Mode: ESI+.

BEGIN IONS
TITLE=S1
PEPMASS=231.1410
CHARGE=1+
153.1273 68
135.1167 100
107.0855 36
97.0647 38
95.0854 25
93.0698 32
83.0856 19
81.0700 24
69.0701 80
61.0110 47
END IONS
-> Ion formula C12H23O2S+; adduct and structure open. It comes off at 247 s.
Peak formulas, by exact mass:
  m/z 61.0110 C2H5S+ loss of C10H18O2
  m/z 69.0701 C5H9+ loss of C7H14O2S
  m/z 81.0700 C6H9+ loss of C6H14O2S
  m/z 83.0856 C6H11+ loss of C6H12O2S
  m/z 93.0698 C7H9+ loss of C5H14O2S
  m/z 95.0854 C7H11+ loss of C5H12O2S
  m/z 97.0647 C6H9O+ loss of C6H14OS
  m/z 107.0855 C8H11+ loss of C4H12O2S
  m/z 135.1167 C10H15+ loss of C2H8O2S
  m/z 153.1273 C10H17O+ loss of C2H6OS

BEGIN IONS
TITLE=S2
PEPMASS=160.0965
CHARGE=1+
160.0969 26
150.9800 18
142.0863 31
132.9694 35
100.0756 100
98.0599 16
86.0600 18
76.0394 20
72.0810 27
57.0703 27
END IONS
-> C7H14NO3+; most likely C7H13NO3 as [M+H]+. No structure assigned. It comes off at 245 s.
Chance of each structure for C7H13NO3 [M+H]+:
  0.07 Gly-C5:0, CCCCC(=O)NCC(=O)O
  0.04 Isovalerylglycine, CC(C)CC(=O)NCC(=O)O
  0.03 2-methylbutyrylglycine, CCC(C)C(=O)NCC(=O)O
  0.86 none of these
Peak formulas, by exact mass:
  m/z 57.0703 C4H9+ loss of C3H5NO3
  m/z 72.0810 C4H10N+ loss of C3H4O3
  m/z 76.0394 C2H6NO2+ loss of C5H8O
  m/z 86.0600 C4H8NO+ loss of C3H6O2
  m/z 98.0599 C5H8NO+ loss of C2H6O2
  m/z 100.0756 C5H10NO+ loss of C2H4O2
  m/z 142.0863 C7H12NO2+ loss of H2O
  m/z 160.0969 C7H14NO3+ (precursor)

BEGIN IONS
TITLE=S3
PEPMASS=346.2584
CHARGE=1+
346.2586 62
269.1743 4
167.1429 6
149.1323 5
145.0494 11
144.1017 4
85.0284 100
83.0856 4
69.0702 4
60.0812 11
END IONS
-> Lipid: CAR 11:0;O (C18H35NO5, [M+H]+). It comes off at 247 s.
Peak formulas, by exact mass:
  m/z 60.0812 C3H10N+
  m/z 85.0284 C4H5O2+
  m/z 145.0494 C6H9O4+
  m/z 149.1323 C11H17+ loss of C7H19NO5
  m/z 167.1429 C11H19O+ loss of C7H17NO4
  m/z 269.1743 C15H25O4+ loss of C3H11NO
  m/z 346.2586 C18H36NO5+ (precursor)

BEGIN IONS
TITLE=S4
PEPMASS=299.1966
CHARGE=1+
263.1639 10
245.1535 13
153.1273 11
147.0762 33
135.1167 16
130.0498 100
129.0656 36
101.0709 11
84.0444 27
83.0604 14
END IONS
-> Ion formula C15H27N2O4+; adduct and structure open. Class: Carboxylic acids and derivatives. It comes off at 249 s.
Peak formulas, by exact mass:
  m/z 83.0604 C4H7N2+
  m/z 84.0444 C4H6NO+
  m/z 101.0709 C4H9N2O+ loss of C11H18O3
  m/z 129.0656 C5H9N2O2+ loss of C10H18O2
  m/z 130.0498 C5H8NO3+ loss of C10H19NO
  m/z 135.1167 C10H15+ loss of C5H12N2O4
  m/z 147.0762 C5H11N2O3+ loss of C10H16O
  m/z 153.1273 C10H17O+ loss of C5H10N2O3

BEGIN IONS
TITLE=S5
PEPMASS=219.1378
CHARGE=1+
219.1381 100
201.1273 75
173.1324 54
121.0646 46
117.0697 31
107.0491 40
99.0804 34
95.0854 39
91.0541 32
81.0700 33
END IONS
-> Ion formula C14H19O2+; adduct and structure open. It comes off at 251 s.
Peak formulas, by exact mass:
  m/z 81.0700 C6H9+ loss of C8H10O2
  m/z 91.0541 C7H7+ loss of C7H12O2
  m/z 95.0854 C7H11+ loss of C7H8O2
  m/z 99.0804 C6H11O+ loss of C8H8O
  m/z 107.0491 C7H7O+ loss of C7H12O
  m/z 117.0697 C9H9+ loss of C5H10O2
  m/z 121.0646 C8H9O+ loss of C6H10O
  m/z 173.1324 C13H17+ loss of CH2O2
  m/z 201.1273 C14H17O+ loss of H2O
  m/z 219.1381 C14H19O2+ (precursor)

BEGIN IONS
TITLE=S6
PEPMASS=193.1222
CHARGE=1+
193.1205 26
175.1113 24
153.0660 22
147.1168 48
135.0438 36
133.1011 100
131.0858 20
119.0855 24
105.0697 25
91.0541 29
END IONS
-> Ion formula C12H17O2+; adduct and structure open. It comes off at 246 s.
Peak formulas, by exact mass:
  m/z 91.0541 C7H7+ loss of C5H10O2
  m/z 105.0697 C8H9+ loss of C4H8O2
  m/z 119.0855 C9H11+ loss of C3H6O2
  m/z 131.0858 C10H11+ loss of C2H6O2
  m/z 133.1011 C10H13+ loss of C2H4O2
  m/z 135.0438 C8H7O2+ loss of C4H10
  m/z 147.1168 C11H15+ loss of CH2O2
  m/z 175.1113 C12H15O+ loss of H2O
  m/z 193.1205 C12H17O2+ (precursor)

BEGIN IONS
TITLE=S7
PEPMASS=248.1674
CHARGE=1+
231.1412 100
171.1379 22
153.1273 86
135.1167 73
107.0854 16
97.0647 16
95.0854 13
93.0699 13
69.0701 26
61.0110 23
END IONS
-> Ion formula C12H26NO2S+; adduct and structure open. It comes off at 247 s.
Peak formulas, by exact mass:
  m/z 61.0110 C2H5S+ loss of C10H21NO2
  m/z 69.0701 C5H9+ loss of C7H17NO2S
  m/z 93.0699 C7H9+ loss of C5H17NO2S
  m/z 95.0854 C7H11+ loss of C5H15NO2S
  m/z 97.0647 C6H9O+ loss of C6H17NOS
  m/z 107.0854 C8H11+ loss of C4H15NO2S
  m/z 135.1167 C10H15+ loss of C2H11NO2S
  m/z 153.1273 C10H17O+ loss of C2H9NOS
  m/z 171.1379 C10H19O2+ loss of C2H7NS
  m/z 231.1412 C12H23O2S+ loss of NH3

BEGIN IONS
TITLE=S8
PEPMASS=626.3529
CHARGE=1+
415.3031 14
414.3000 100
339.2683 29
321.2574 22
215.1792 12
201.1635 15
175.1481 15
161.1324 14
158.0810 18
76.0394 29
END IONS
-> C32H52NO11+; most likely C32H51NO11 as [M+H]+. No structure assigned. Class: Steroids and steroid derivatives. It comes off at 249 s.
Chance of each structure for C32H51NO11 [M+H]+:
  0.17 Glycochenodeoxycholic acid 3-glucuronide, CC(CCC(=O)NCC(=O)O)C1CCC2C3C(O)CC4CC(OC5OC(C(=O)O)C(O)C(O)C5O)CCC4(C)C3CCC12C
  0.12 CC(CCC(=O)NCC(=O)O)C1CCC2C3CCC4CC(OC5OC(C(=O)O)C(O)C(O)C5O)CCC4(C)C3CC(O)C12C (in silico)
  0.71 none of these
Peak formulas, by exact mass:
  m/z 76.0394 C2H6NO2+
  m/z 158.0810 C7H12NO3+
  m/z 161.1324 C12H17+
  m/z 175.1481 C13H19+
  m/z 201.1635 C15H21+
  m/z 215.1792 C16H23+
  m/z 321.2574 C24H33+
  m/z 339.2683 C24H35O+
  m/z 414.3000 C26H40NO3+

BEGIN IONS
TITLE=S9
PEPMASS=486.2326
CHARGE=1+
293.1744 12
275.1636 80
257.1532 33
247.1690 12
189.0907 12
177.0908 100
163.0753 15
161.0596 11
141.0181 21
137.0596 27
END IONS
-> C23H36NO10+; most likely C23H32O10 as [M+NH4]+. No structure assigned. It comes off at 246 s.
Peak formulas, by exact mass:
  m/z 137.0596 C8H9O2+
  m/z 141.0181 C6H5O4+
  m/z 161.0596 C10H9O2+
  m/z 163.0753 C10H11O2+
  m/z 177.0908 C11H13O2+
  m/z 189.0907 C12H13O2+
  m/z 247.1690 C16H23O2+
  m/z 257.1532 C17H21O2+
  m/z 275.1636 C17H23O3+
  m/z 293.1744 C17H25O4+ loss of C6H11NO6

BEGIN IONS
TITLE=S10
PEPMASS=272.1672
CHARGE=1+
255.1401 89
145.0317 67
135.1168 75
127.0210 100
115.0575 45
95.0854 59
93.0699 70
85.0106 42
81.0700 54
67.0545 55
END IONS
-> Ion formula C14H26NO2S+; adduct and structure open. It comes off at 249 s.
Peak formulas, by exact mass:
  m/z 67.0545 C5H7+
  m/z 81.0700 C6H9+ loss of C8H17NO2S
  m/z 85.0106 C4H5S+ loss of C10H21NO2
  m/z 93.0699 C7H9+ loss of C7H17NO2S
  m/z 95.0854 C7H11+ loss of C7H15NO2S
  m/z 115.0575 C6H11S+ loss of C8H15NO2
  m/z 127.0210 C6H7OS+ loss of C8H19NO
  m/z 135.1168 C10H15+ loss of C4H11NO2S
  m/z 145.0317 C6H9O2S+ loss of C8H17N
  m/z 255.1401 C14H23O2S+ loss of NH3

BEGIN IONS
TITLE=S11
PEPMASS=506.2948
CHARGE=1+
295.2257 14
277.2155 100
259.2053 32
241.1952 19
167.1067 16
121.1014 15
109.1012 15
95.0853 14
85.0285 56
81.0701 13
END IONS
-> C24H44NO10+; most likely C24H40O10 as [M+NH4]+. No structure assigned. Class: Fatty Acyls. It comes off at 252 s.
Peak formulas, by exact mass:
  m/z 81.0701 C6H9+
  m/z 85.0285 C4H5O2+
  m/z 95.0853 C7H11+
  m/z 109.1012 C8H13+
  m/z 121.1014 C9H13+
  m/z 167.1067 C10H15O2+
  m/z 241.1952 C18H25+
  m/z 259.2053 C18H27O+
  m/z 277.2155 C18H29O2+
  m/z 295.2257 C18H31O3+

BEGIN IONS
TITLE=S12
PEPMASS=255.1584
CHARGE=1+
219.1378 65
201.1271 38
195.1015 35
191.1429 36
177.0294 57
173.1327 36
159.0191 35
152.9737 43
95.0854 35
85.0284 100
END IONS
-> Ion formula C14H23O4+; adduct and structure open. It comes off at 246 s.
Peak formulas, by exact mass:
  m/z 85.0284 C4H5O2+ loss of C10H18O2
  m/z 95.0854 C7H11+ loss of C7H12O4
  m/z 173.1327 C13H17+ loss of CH6O4
  m/z 191.1429 C13H19O+ loss of CH2O2 + H2O
  m/z 195.1015 C11H15O3+ loss of C3H8O
  m/z 201.1271 C14H17O+ loss of 3 H2O
  m/z 219.1378 C14H19O2+ loss of 2 H2O

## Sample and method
Organism or sample type: Homo sapiens
Acquired on: Q Exactive
Method: C18 RP-UHPLC, positive mode, Q Exactive
Clinical group: no diabetes, overweight
Material: urine
Data set: IIN - Seed Urine Data
Accession: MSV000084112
